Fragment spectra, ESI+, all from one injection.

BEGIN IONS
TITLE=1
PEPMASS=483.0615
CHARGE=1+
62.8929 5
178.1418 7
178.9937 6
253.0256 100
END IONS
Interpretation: Asulam, COC(=O)NS(=O)(=O)c1ccc(N)cc1; C8H10N2O4S, [2M+Na]+. No standard was run. Another ion of the same compound would help confirm this. Estimated probability 0.90. Retention time: 1.0 min.

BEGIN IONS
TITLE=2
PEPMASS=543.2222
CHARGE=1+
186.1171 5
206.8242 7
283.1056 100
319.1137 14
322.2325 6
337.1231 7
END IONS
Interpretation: Ion formula C28H32N4NaO6+; adduct and structure open. Another ion of the same compound would help confirm this. Estimated probability 0.94. Retention time: 1.1 min.
Peaks: 337.1231 C24H17O2+ | 319.1137 C13H18N3NaO5+• | 283.1056 C14H16N2NaO3+

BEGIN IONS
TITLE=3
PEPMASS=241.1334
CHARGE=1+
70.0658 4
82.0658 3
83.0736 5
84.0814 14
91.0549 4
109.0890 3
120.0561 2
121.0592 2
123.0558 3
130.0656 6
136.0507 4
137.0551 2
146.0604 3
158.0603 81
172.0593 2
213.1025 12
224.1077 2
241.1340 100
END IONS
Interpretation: C15H17N2O+; most likely C15H16N2O as [M+H]+. No structure assigned. Estimated probability 0.72. Retention time: 1.2 min.
Peaks: 241.1340 precursor | 213.1025 C13H13N2O+ (loss of C2H4) | 158.0603 C10H8NO+ (loss of C5H9N) | 130.0656 C9H8N+ | 91.0549 C7H7+ | 84.0814 C5H10N+ | 70.0658 C4H8N+

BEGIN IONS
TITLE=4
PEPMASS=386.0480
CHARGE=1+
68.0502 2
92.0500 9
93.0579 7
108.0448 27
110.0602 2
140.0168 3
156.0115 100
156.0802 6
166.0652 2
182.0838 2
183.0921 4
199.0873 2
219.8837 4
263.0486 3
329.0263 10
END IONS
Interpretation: C14H16N3O6S2+; most likely C14H15N3O6S2 as [M+H]+. No structure assigned. Estimated probability 1.00. Retention time: 1.2 min.
Ranked candidates for C14H15N3O6S2 [M+H]+: Nc1ccc(S(=O)(=O)Nc2ccc(S(=O)(=O)NCC(=O)O)cc2)cc1 (24%) | COC(=O)NS(=O)(=O)c1ccc(NS(=O)(=O)c2ccc(N)cc2)cc1 (in silico) (3%) | other (73%)
Peaks: 329.0263 C12H13N2O5S2+ (loss of C2H3NO) | 183.0921 C12H11N2+ | 156.0802 C11H10N+ | 156.0115 C6H6NO2S+ | 108.0448 C6H6NO+ | 92.0500 C6H6N+

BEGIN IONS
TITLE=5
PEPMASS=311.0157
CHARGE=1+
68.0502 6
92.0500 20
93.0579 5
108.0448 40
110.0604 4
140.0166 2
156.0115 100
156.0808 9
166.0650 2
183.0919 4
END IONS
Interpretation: Ion formula C12H11N2O4S2+; adduct and structure open. Estimated probability 0.92. Retention time: 1.2 min.
Peaks: 156.0808 C11H10N+ | 156.0115 C6H6NO2S+ | 108.0448 C6H6NO+ | 92.0500 C6H6N+ | 68.0502 C4H6N+

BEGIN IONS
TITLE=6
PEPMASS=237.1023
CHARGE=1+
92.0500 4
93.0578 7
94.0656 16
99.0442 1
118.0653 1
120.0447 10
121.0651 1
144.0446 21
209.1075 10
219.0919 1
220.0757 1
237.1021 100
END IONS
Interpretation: C15H13N2O+; most likely C15H12N2O as [M+H]+. No structure assigned. Estimated probability 0.93. Retention time: 1.7 min.
Ranked candidates for C15H12N2O [M+H]+: 1-(1H-indol-3-yl)-2-pyridin-3-ylethanone, O=C(Cc1cccnc1)c1c[nH]c2ccccc12 (14%) | 1-(1H-indol-2-yl)-2-pyridin-3-ylethanone, O=C(Cc1cccnc1)c1cc2ccccc2[nH]1 (4%) | other (82%)
Peaks: 237.1021 precursor | 219.0919 C15H11N2+ (loss of H2O) | 209.1075 C14H13N2+ (loss of CO) | 144.0446 C9H6NO+ (loss of C6H7N) | 120.0447 C7H6NO+ | 94.0656 C6H8N+ | 93.0578 C6H7N+• | 92.0500 C6H6N+

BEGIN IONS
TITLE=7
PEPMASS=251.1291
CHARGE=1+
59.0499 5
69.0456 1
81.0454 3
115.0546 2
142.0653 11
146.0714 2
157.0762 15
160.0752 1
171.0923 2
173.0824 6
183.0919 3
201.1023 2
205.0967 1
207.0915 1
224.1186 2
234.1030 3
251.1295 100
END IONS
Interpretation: C15H15N4+; most likely C15H14N4 as [M+H]+. No structure assigned. Estimated probability 0.83. Retention time: 1.9 min.
Peaks: 251.1295 precursor | 234.1030 C15H12N3+ (loss of NH3) | 224.1186 C14H14N3+ (loss of HCN) | 183.0919 C12H11N2+ (loss of C3H4N2) | 173.0824 C9H9N4+ (loss of C6H6) | 171.0923 C11H11N2+ (loss of C4H4N2) | 157.0762 C10H9N2+ (loss of C5H6N2) | 146.0714 C8H8N3+ | 142.0653 C10H8N+ | 115.0546 C9H7+ | 81.0454 C4H5N2+ | 69.0456 C3H5N2+

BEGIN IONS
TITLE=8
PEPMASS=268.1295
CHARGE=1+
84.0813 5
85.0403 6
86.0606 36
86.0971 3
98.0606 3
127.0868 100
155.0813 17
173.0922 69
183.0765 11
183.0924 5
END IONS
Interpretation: Tentative composition C12H18N3O4+. Estimated probability 0.58. Retention time: 2.0 min.
Ranked candidates for C12H17N3O4 [M+H]+: CCCC1NC(=O)N(CC(=O)N2CCCC2=O)C1=O (in silico) (16%) | other (84%)
Peaks: 183.0765 C8H11N2O3+ (loss of C4H7NO) | 173.0922 C7H13N2O3+ (loss of C5H5NO) | 155.0813 C7H11N2O2+ | 127.0868 C6H11N2O+ | 86.0606 C4H8NO+ | 85.0403 C3H5N2O+ | 84.0813 C5H10N+

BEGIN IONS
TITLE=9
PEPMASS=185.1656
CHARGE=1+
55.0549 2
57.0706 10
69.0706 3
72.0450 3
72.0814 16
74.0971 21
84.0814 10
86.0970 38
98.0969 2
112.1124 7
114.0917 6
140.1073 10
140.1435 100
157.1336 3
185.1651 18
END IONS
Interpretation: Ion formula C10H21N2O+; adduct and structure open. Estimated probability 1.00. Retention time: 2.0 min.
Peaks: 185.1651 precursor | 140.1435 C9H18N+ (loss of CH3NO) | 140.1073 C8H14NO+ (loss of C2H7N) | 114.0917 C6H12NO+ (loss of C4H9N) | 112.1124 C7H14N+ (loss of C3H7NO) | 86.0970 C5H12N+ (loss of C5H9NO) | 84.0814 C5H10N+ | 74.0971 C4H12N+ | 72.0814 C4H10N+ | 57.0706 C4H9+

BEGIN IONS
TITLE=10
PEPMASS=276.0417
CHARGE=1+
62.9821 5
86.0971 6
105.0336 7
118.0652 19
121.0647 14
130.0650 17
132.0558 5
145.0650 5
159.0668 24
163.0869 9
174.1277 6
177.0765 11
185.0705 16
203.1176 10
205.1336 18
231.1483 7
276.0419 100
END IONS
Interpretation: C10H11N3NaO3S+; most likely C10H11N3O3S as [M+Na]+. No structure assigned. Another ion of the same compound would help confirm this. Estimated probability 0.93. Retention time: 2.1 min.
Peaks: 276.0419 precursor | 163.0869 C9H11N2O+ | 159.0668 C8H10NNaO+• | 132.0558 C7H6N3+ | 130.0650 C9H8N+ | 121.0647 C8H9O+ | 118.0652 C8H8N+ | 105.0336 C7H5O+

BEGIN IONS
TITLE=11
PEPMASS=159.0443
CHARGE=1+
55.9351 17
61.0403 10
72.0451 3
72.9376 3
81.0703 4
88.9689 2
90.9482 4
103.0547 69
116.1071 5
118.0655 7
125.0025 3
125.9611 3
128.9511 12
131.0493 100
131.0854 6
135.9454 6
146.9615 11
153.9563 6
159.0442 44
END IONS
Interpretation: Ion formula C10H7O2+; adduct and structure open. Estimated probability 1.00. Retention time: 2.2 min.
Ranked candidates for C10H6O2 [M+H]+: 1,2-Naphthoquinone, O=C1C=Cc2ccccc2C1=O (21%) | 1,4-Naphthoquinone, O=C1C=CC(=O)c2ccccc21 (7%) | 3-methylideneindene-1,2-dione, C=C1C(=O)C(=O)c2ccccc21 (5%) | other (67%)
Peaks: 159.0442 precursor | 131.0493 C9H7O+ (loss of CO) | 103.0547 C8H7+ (loss of C2O2)

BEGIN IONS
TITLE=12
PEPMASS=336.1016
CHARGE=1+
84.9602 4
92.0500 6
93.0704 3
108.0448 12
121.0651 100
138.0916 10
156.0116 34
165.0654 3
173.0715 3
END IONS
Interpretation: C15H18N3O4S+; most likely C15H17N3O4S as [M+H]+. No structure assigned. Estimated probability 0.98. Retention time: 2.3 min.
Peaks: 156.0116 C6H6NO2S+ | 138.0916 C8H12NO+ | 121.0651 C8H9O+ | 108.0448 C6H6NO+ | 92.0500 C6H6N+

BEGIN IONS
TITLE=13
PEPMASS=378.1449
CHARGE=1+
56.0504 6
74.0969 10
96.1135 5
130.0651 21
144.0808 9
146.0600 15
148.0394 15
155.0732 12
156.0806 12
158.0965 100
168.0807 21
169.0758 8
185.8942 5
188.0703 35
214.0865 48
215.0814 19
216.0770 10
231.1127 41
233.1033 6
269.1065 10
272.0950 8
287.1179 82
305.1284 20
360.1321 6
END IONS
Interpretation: Level 4: C21H19N3O4 | [M+H]+. Retention time: 2.4 min.
Peaks: 305.1284 C19H17N2O2+ (loss of C2H3NO2) | 287.1179 C19H15N2O+ (loss of C2H5NO3) | 231.1127 C13H15N2O2+ | 216.0770 C11H10N3O2+ | 215.0814 C12H11N2O2+ | 214.0865 C13H12NO2+ | 188.0703 C11H10NO2+ | 169.0758 C11H9N2+ | 168.0807 C12H10N+ | 158.0965 C11H12N+ | 156.0806 C11H10N+ | 155.0732 C11H9N+• | 148.0394 C8H6NO2+ | 146.0600 C9H8NO+ | 144.0808 C10H10N+ | 130.0651 C9H8N+ | 56.0504 C3H6N+

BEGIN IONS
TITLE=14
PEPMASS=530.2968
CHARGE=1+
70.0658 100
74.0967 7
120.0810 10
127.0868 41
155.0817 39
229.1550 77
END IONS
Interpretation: Ion formula C27H40N5O6+; adduct and structure open. Class: Polypeptides. Estimated probability 1.00. Retention time: 2.4 min.
Peaks: 229.1550 C11H21N2O3+ | 155.0817 C7H11N2O2+ | 127.0868 C6H11N2O+ | 120.0810 C8H10N+ | 74.0967 C4H12N+ | 70.0658 C4H8N+

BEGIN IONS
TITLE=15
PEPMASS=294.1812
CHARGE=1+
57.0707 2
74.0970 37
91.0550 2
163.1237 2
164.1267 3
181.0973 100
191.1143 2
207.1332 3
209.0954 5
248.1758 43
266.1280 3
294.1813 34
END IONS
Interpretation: C15H24N3O3+; most likely C15H23N3O3 as [M+H]+. No structure assigned. Estimated probability 0.83. Retention time: 2.5 min.
Peaks: 294.1813 precursor | 248.1758 C14H22N3O+ (loss of CH2O2) | 181.0973 C9H13N2O2+ | 74.0970 C4H12N+

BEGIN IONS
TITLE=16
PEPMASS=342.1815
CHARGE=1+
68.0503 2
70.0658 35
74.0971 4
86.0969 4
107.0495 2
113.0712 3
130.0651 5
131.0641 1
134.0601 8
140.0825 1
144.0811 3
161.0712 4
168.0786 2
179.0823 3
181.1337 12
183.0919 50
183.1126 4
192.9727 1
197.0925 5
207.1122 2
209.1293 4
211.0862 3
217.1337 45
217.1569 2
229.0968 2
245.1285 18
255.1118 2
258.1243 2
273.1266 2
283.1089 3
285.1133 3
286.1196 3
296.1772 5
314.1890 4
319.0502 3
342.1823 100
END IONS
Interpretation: C19H24N3O3+; most likely C19H23N3O3 as [M+H]+. No structure assigned. Estimated probability 0.80. Retention time: 2.7 min.
Peaks: 342.1823 precursor | 296.1772 C18H22N3O+ (loss of CH2O2) | 286.1196 C15H16N3O3+ (loss of C4H8) | 283.1089 C16H15N2O3+ (loss of C3H9N) | 258.1243 C14H16N3O2+ (loss of C5H8O) | 245.1285 C14H17N2O2+ (loss of C5H7NO) | 217.1337 C13H17N2O+ | 211.0862 C13H11N2O+ | 209.1293 C11H17N2O2+ | 197.0925 C9H13N2O3+ | 183.1126 C9H15N2O2+ | 183.0919 C12H11N2+ | 181.1337 C10H17N2O+ | 179.0823 C9H11N2O2+ | 161.0712 C9H9N2O+ | 144.0811 C10H10N+ | 134.0601 C8H8NO+ | 130.0651 C9H8N+ | 113.0712 C5H9N2O+ | 86.0969 C5H12N+ | 74.0971 C4H12N+ | 70.0658 C4H8N+ | 68.0503 C4H6N+

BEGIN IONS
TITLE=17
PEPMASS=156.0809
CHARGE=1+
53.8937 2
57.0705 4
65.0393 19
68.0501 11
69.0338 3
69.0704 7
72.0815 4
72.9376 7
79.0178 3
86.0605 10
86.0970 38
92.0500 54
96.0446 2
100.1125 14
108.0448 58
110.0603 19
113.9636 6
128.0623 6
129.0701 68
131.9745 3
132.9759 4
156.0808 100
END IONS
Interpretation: Ion formula C11H10N+; adduct and structure open. May be an in-source fragment. Estimated probability 0.96. Retention time: 2.7 min.
Peaks: 156.0808 precursor | 129.0701 C10H9+ (loss of HCN) | 92.0500 C6H6N+ (loss of C5H4) | 68.0501 C4H6N+ (loss of C7H4) | 65.0393 C5H5+ (loss of C6H5N)

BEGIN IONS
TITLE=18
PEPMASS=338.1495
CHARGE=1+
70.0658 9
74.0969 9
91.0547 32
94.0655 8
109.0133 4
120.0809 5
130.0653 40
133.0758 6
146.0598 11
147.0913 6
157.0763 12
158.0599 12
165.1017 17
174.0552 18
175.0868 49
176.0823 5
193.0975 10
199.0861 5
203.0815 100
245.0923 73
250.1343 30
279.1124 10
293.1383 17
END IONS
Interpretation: C19H20N3O3+; most likely C19H19N3O3 as [M+H]+. No structure assigned. Estimated probability 0.91. Retention time: 2.7 min.
Peaks: 250.1343 C16H16N3+ (loss of C3H4O3) | 245.0923 C13H13N2O3+ (loss of C6H7N) | 203.0815 C11H11N2O2+ | 199.0861 C12H11N2O+ | 193.0975 C10H13N2O2+ | 176.0823 C9H10N3O+ | 175.0868 C10H11N2O+ | 174.0552 C10H8NO2+ | 165.1017 C9H13N2O+ | 158.0599 C10H8NO+ | 157.0763 C10H9N2+ | 147.0913 C9H11N2+ | 146.0598 C9H8NO+ | 133.0758 C8H9N2+ | 130.0653 C9H8N+ | 120.0809 C8H10N+ | 94.0655 C6H8N+ | 91.0547 C7H7+ | 74.0969 C4H12N+ | 70.0658 C4H8N+

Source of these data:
Source: Bacillus subtilis
Treatment: asulam
Data set: ChemProp2-Xenobiotic Metabolism
Repository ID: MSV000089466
